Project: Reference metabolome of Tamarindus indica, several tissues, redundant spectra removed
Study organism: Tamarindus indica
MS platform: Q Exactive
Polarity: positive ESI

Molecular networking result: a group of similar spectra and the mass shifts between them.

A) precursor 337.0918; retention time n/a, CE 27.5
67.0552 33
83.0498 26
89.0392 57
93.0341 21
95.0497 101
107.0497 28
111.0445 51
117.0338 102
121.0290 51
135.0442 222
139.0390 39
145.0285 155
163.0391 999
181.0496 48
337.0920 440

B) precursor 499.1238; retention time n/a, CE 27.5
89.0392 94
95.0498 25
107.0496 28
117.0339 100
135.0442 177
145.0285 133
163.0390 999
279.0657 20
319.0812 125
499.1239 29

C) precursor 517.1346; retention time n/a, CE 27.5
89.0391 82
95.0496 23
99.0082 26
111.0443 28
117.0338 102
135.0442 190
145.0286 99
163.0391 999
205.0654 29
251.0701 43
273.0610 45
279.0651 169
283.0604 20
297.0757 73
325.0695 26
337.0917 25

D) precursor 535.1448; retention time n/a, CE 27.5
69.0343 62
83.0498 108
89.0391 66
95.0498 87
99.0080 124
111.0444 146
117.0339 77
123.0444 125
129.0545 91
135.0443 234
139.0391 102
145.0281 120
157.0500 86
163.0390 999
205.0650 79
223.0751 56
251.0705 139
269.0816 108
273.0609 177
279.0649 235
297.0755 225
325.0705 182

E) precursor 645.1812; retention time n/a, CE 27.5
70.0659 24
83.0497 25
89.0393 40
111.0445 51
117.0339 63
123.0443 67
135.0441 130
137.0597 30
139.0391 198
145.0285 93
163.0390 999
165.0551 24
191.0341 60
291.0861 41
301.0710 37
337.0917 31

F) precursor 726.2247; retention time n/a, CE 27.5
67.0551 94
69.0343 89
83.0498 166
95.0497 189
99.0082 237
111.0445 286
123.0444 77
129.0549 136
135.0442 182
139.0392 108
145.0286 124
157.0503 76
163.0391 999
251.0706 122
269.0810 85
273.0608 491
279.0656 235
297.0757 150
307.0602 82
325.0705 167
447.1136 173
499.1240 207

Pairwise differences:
B to C: +18.0108, +H2O
C to D: +18.0102, +H2O
A to C: +180.0428, +C9H8O4
C to F: +209.0901, +C7H15NO6
C to E: +128.0466, +C6H8O3

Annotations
C: Formula C25H24O12, ion [M+H]+. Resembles 3,4-di-O-caffeoylquinic acid (O=C(C=Cc1ccc(O)c(O)c1)OC1CC(O)(C(=O)O)CC(O)C1OC(=O)C=Cc1ccc(O)c(O)c1) but not peak for peak; possibly an isomer. Could also be Cynarin (O=C(C=Cc1ccc(O)c(O)c1)OC1CC(OC(=O)C=Cc2ccc(O)c(O)c2)(C(=O)O)CC(O)C1O). Belongs to Organic oxygen compounds > Organooxygen compounds.
B: Neutral formula C25H24O12 ([M+H-H2O]+); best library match Isochlorogenic acid A, SMILES O=C(C=Cc1ccc(O)c(O)c1)OC1CC(O)(C(=O)O)CC(OC(=O)C=Cc2ccc(O)c(O)c2)C1O. The isomer Cynarin (O=C(C=Cc1ccc(O)c(O)c1)OC1CC(OC(=O)C=Cc2ccc(O)c(O)c2)(C(=O)O)CC(O)C1O) fits about as well. Belongs to Organic oxygen compounds / Organooxygen compounds.
D: Likely formula C25H26O13 ([M+H]+, ion C25H27O13+).
A: Likely formula C16H16O8 ([M+H]+, ion C16H17O8+). Class: Cinnamic acids and derivatives.
F: Likely formula C32H36O18 ([M+NH4]+, ion C32H40NO18+).
E: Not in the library, but it fragments like 4-O-(4-Carboxy-3-hydroxy-3-methylbutanoyl)-3,5-di-O-caffeoylquinic acid (CC(O)(CC(=O)O)CC(=O)OC1C(OC(=O)C=Cc2ccc(O)c(O)c2)CC(O)(C(=O)O)CC1OC(=O)C=Cc1ccc(O)c(O)c1) offset by -15.9949 = -O. Likely C31H32O15, observed as [M+H]+. Treat the relationship as a lead only.
